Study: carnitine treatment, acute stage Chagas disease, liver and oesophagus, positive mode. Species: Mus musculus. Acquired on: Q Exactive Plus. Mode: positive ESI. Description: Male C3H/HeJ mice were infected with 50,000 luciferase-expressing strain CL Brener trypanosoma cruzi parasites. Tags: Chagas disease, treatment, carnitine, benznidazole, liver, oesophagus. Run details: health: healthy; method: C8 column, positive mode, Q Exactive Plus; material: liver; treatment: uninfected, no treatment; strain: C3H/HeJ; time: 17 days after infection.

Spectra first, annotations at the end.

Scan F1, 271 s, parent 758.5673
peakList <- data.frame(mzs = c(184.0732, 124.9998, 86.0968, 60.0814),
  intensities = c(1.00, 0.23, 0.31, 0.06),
  label = c("C5H15NO4P+", "C2H6O4P+", "C5H12N+", "C3H10N+"))
Scan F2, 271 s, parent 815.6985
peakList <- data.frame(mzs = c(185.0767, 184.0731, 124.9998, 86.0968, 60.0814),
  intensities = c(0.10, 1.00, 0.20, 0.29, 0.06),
  label = c(NA, "C5H15NO4P+", "C2H6O4P+", "C5H12N+", "C3H10N+"))
Scan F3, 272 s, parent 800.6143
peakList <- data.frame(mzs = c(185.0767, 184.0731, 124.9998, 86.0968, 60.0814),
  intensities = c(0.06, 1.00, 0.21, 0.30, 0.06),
  label = c(NA, "C5H15NO4P+", "C2H6O4P+", "C5H12N+", "C3H10N+"))
Scan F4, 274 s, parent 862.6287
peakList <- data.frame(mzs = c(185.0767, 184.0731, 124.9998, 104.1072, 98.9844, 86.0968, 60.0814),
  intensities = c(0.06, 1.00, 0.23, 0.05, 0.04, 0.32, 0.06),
  label = c(NA, "C5H15NO4P+", "C2H6O4P+", "C5H14NO+", "H4O4P+", "C5H12N+", "C3H10N+"))
Scan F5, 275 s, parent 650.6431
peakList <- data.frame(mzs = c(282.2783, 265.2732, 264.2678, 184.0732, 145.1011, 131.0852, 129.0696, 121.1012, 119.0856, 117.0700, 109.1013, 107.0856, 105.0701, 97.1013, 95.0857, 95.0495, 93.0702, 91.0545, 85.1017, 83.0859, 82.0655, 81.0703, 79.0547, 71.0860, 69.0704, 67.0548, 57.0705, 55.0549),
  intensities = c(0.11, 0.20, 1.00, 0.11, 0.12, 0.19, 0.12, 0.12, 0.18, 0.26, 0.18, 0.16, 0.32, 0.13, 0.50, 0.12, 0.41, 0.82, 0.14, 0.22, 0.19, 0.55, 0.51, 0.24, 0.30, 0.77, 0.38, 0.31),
  label = c("C18H36NO+", NA, "C18H34N+", NA, "C11H13+", "C10H11+", "C10H9+", "C9H13+", "C9H11+", "C9H9+", "C8H13+", "C8H11+", "C8H9+", "C7H13+", "C7H11+", "C6H7O+", "C7H9+", "C7H7+", "C6H13+", "C6H11+", "C5H8N+", "C6H9+", "C6H7+", "C5H11+", "C5H9+", "C5H7+", "C4H9+", "C4H7+"))
Scan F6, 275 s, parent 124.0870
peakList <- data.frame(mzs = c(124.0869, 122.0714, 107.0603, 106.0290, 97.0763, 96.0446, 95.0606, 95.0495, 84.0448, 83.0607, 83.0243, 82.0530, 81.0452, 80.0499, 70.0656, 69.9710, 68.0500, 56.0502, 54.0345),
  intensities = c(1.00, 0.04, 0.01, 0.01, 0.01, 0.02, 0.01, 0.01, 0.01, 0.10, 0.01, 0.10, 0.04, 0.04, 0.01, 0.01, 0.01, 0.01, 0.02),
  label = c("C6H10N3+ (precursor)", NA, "C6H7N2+ (NH3 lost)", NA, "C5H9N2+ (HCN lost)", NA, "C5H7N2+ (CH3N lost)", NA, NA, "C4H7N2+ (C2H3N lost)", NA, NA, "C4H5N2+ (C2H5N lost)", "C5H6N+ (CH4N2 lost)", "C4H8N+ (C2H2N2 lost)", NA, "C4H6N+ (C2H4N2 lost)", "C3H6N+ (C3H4N2 lost)", "C3H4N+ (C3H6N2 lost)"))
Scan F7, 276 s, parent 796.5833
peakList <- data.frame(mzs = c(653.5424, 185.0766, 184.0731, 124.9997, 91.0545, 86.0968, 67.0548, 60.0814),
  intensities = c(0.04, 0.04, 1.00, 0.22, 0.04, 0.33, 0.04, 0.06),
  label = c(NA, NA, "C5H15NO4P+", "C2H6O4P+", "C7H7+", "C5H12N+", "C5H7+", "C3H10N+"))
Scan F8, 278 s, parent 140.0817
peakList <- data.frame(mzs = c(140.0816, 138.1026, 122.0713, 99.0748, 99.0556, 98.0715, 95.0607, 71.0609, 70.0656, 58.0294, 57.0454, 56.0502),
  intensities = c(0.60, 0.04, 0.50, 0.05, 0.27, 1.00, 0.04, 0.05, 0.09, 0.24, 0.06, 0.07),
  label = c("C6H10N3O+ (precursor)", NA, "C6H8N3+ (H2O lost)", NA, "C4H7N2O+ (C2H3N lost)", "C4H8N3+ (C2H2O lost)", "C5H7N2+ (CH3NO lost)", "C3H7N2+ (C3H3NO lost)", "C4H8N+ (C2H2N2O lost)", "C2H4NO+ (C4H6N2 lost)", "C2H5N2+ (C4H5NO lost)", "C3H6N+ (C3H4N2O lost)"))
Scan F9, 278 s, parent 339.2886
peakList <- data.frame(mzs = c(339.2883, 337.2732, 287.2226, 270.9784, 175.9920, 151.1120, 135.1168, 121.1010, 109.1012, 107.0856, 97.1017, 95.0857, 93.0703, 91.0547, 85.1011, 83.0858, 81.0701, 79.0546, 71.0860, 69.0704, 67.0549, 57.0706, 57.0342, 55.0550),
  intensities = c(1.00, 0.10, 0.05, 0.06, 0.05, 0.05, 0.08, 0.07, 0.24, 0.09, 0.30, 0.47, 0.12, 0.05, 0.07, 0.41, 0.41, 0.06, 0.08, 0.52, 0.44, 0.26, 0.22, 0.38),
  label = c("C21H39O3+ (precursor)", NA, NA, NA, NA, "C10H15O+", "C10H15+", "C9H13+", "C8H13+", "C8H11+", "C7H13+", "C7H11+", "C7H9+", "C7H7+", "C6H13+", "C6H11+", "C6H9+", "C6H7+", "C5H11+", "C5H9+", "C5H7+", "C4H9+", "C3H5O+", "C4H7+"))
Scan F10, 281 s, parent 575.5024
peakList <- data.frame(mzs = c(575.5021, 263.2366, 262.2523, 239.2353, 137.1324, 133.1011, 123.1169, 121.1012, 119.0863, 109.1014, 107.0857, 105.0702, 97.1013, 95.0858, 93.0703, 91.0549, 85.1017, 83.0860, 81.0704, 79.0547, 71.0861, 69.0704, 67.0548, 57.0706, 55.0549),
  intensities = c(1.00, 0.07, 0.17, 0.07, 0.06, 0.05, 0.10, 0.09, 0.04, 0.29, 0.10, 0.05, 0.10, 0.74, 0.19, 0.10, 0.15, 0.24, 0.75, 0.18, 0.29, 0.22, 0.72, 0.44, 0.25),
  label = c("C37H67O4+ (precursor)", "C18H31O+", NA, NA, "C10H17+", "C10H13+", "C9H15+", "C9H13+", "C9H11+", "C8H13+", "C8H11+", "C8H9+", "C7H13+", "C7H11+", "C7H9+", "C7H7+", "C6H13+", "C6H11+", "C6H9+", "C6H7+", "C5H11+", "C5H9+", "C5H7+", "C4H9+", "C4H7+"))
Scan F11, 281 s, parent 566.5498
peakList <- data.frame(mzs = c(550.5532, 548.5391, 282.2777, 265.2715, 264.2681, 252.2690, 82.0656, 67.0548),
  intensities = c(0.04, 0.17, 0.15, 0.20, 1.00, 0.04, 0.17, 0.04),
  label = c(NA, "C36H70NO2+ (H2O lost)", NA, NA, "C18H34N+", "C17H34N+", "C5H8N+", "C5H7+"))
Scan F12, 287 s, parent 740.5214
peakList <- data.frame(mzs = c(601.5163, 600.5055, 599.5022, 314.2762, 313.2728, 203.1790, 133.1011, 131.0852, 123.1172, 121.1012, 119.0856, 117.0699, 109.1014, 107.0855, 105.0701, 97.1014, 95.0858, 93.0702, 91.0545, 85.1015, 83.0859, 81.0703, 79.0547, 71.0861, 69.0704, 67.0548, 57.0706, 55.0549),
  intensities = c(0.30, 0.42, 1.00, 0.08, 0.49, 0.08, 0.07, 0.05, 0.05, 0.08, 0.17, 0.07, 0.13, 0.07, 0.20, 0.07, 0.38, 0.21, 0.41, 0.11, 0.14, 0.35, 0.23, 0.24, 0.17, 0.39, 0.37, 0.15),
  label = c(NA, NA, "C39H67O4+", NA, "C19H37O3+", "C15H23+", "C10H13+", "C10H11+", "C9H15+", "C9H13+", "C9H11+", "C9H9+", "C8H13+", "C8H11+", "C8H9+", "C7H13+", "C7H11+", "C7H9+", "C7H7+", "C6H13+", "C6H11+", "C6H9+", "C6H7+", "C5H11+", "C5H9+", "C5H7+", "C4H9+", "C4H7+"))
Scan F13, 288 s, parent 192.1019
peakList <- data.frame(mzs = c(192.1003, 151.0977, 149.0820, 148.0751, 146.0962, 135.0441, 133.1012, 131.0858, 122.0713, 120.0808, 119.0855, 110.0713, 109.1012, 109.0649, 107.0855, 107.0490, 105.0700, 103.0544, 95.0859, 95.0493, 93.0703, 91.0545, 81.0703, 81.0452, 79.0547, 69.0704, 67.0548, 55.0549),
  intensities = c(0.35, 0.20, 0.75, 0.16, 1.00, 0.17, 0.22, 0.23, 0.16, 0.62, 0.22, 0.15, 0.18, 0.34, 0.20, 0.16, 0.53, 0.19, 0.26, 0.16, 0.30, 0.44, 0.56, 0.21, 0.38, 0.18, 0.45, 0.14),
  label = c("C11H14NO2+ (precursor)", NA, NA, "C9H10NO+ (C2H4O lost)", "C10H12N+ (CH2O2 lost)", "C8H7O2+ (C3H7N lost)", "C10H13+ (CHNO2 lost)", "C10H11+ (CH3NO2 lost)", NA, "C8H10N+ (C3H4O2 lost)", "C9H11+ (C2H3NO2 lost)", NA, "C8H13+ (C3HNO2 lost)", "C7H9O+ (C4H5NO lost)", "C8H11+ (C3H3NO2 lost)", "C7H7O+ (C4H7NO lost)", "C8H9+ (C3H5NO2 lost)", "C8H7+ (C3H7NO2 lost)", "C7H11+ (C4H3NO2 lost)", "C6H7O+ (C5H7NO lost)", "C7H9+ (C4H5NO2 lost)", "C7H7+", "C6H9+", NA, "C6H7+", "C5H9+", "C5H7+", "C4H7+"))
Scan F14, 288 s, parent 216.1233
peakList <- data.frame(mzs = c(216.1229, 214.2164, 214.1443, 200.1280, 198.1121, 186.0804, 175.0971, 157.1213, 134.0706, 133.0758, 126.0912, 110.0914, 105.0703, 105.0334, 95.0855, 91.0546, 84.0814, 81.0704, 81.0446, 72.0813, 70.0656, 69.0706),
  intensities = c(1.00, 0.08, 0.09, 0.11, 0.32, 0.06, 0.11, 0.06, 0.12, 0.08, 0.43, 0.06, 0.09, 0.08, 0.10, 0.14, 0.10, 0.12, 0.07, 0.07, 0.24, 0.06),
  label = c("C10H18NO4+ (precursor)", NA, NA, NA, "C10H16NO3+ (H2O lost)", NA, "C8H15O4+ (C2H3N lost)", NA, NA, NA, "C7H12NO+ (C3H6O3 lost)", NA, "C8H9+", "C7H5O+", "C7H11+", "C7H7+", "C5H10N+", "C6H9+", NA, "C4H10N+", "C4H8N+", "C5H9+"))
Scan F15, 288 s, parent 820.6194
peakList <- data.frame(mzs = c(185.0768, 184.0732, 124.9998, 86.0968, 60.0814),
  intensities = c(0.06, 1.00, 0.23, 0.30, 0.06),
  label = c(NA, "C5H15NO4P+", "C2H6O4P+", "C5H12N+", "C3H10N+"))
Scan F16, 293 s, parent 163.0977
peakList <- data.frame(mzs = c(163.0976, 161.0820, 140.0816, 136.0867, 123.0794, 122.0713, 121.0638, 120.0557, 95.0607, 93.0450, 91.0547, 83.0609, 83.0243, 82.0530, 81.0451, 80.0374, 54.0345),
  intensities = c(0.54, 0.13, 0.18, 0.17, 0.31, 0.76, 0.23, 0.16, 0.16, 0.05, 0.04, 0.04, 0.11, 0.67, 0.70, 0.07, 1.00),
  label = c("C8H11N4+ (precursor)", NA, NA, "C7H10N3+ (HCN lost)", "C6H9N3+•", "C6H8N3+ (C2H3N lost)", "C6H7N3+•", "C6H6N3+ (C2H5N lost)", "C5H7N2+ (C3H4N2 lost)", "C5H5N2+ (C3H6N2 lost)", NA, "C4H7N2+ (C4H4N2 lost)", NA, NA, "C4H5N2+ (C4H6N2 lost)", NA, "C3H4N+"))
Scan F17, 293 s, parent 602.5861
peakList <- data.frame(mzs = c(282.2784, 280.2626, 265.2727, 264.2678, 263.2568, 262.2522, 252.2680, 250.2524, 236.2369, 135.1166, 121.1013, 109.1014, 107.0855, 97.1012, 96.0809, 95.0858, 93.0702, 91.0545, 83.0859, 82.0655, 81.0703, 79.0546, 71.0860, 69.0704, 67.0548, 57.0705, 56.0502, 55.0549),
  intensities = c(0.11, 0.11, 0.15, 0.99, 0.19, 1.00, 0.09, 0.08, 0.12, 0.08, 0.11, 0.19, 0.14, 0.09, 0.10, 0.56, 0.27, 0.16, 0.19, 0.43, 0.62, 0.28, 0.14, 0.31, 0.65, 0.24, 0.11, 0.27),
  label = c("C18H36NO+", "C18H34NO+", NA, "C18H34N+", NA, "C18H32N+", "C17H34N+", "C17H32N+", "C16H30N+", "C10H15+", "C9H13+", "C8H13+", "C8H11+", "C7H13+", "C6H10N+", "C7H11+", "C7H9+", "C7H7+", "C6H11+", "C5H8N+", "C6H9+", "C6H7+", "C5H11+", "C5H9+", "C5H7+", "C4H9+", "C3H6N+", "C4H7+"))
Scan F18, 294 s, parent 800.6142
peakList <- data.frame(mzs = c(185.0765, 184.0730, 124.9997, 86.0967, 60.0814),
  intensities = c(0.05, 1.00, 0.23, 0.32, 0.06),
  label = c(NA, "C5H15NO4P+", "C2H6O4P+", "C5H12N+", "C3H10N+"))
Scan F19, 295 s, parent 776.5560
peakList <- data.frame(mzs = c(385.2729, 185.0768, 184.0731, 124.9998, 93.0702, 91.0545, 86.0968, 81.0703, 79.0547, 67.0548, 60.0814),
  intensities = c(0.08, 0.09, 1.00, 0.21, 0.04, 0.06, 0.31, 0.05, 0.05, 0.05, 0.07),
  label = c(NA, NA, "C5H15NO4P+", "C2H6O4P+", "C7H9+", "C7H7+", "C5H12N+", "C6H9+", "C6H7+", "C5H7+", "C3H10N+"))
Scan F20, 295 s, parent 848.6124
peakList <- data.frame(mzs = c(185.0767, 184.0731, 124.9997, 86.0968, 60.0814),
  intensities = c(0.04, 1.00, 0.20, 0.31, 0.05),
  label = c(NA, "C5H15NO4P+", "C2H6O4P+", "C5H12N+", "C3H10N+"))

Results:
F1 (758.5673): [M+H]+ of PC 34:2, C42H80NO8P (rule-based lipid annotation).
F2 (815.6985): sphingomyelin; SM 42:1;O2; C47H95N2O6P; [M+H]+.
F3 (800.6143): The ion is C45H87NO8P+. (p = 1.00)
F4 (862.6287): Level 3: PC 42:6 | C50H88NO8P | [M+H]+.
F5 (650.6431): ceramide; Cer 18:1;O2/24:0; C42H83NO3; [M+H]+.
F6 (124.0870): The ion is C6H10N3+.
F7 (796.5833): The ion is C45H83NO8P+. Class: Glycerophospholipids.
F8 (140.0817): The ion is C6H10N3O+. (p = 0.99)
F9 (339.2886): The ion is C21H39O3+. (p = 1.00)
F10 (575.5024): The ion is C37H67O4+. (p = 1.00)
F11 (566.5498): Head-group and chain ions give ceramide: Cer 18:1;O2/18:0, C36H71NO3, [M+H]+.
F12 (740.5214): Level 3: PE 36:4 | C41H74NO8P | [M+H]+.
F13 (192.1019): The ion is C11H14NO2+. (p = 0.99)
F14 (216.1233): Tentative composition C10H18NO4+. (p = 0.59)
F15 (820.6194): ether phosphatidylcholine; PC O-40:6; C48H86NO7P; [M+H]+.
F16 (163.0977): The ion is C8H11N4+. (p = 1.00)
F17 (602.5861): Level 3: Cer 40:2;O2 | C40H77NO3 | [M+H-H2O]+.
F18 (800.6142): The ion is C45H87NO8P+.
F19 (776.5560): The ion is C45H79NO7P+. Class: Glycerophospholipids. (p = 0.98)
F20 (848.6124): The ion is C49H87NO8P+. Class: Glycerophospholipids.
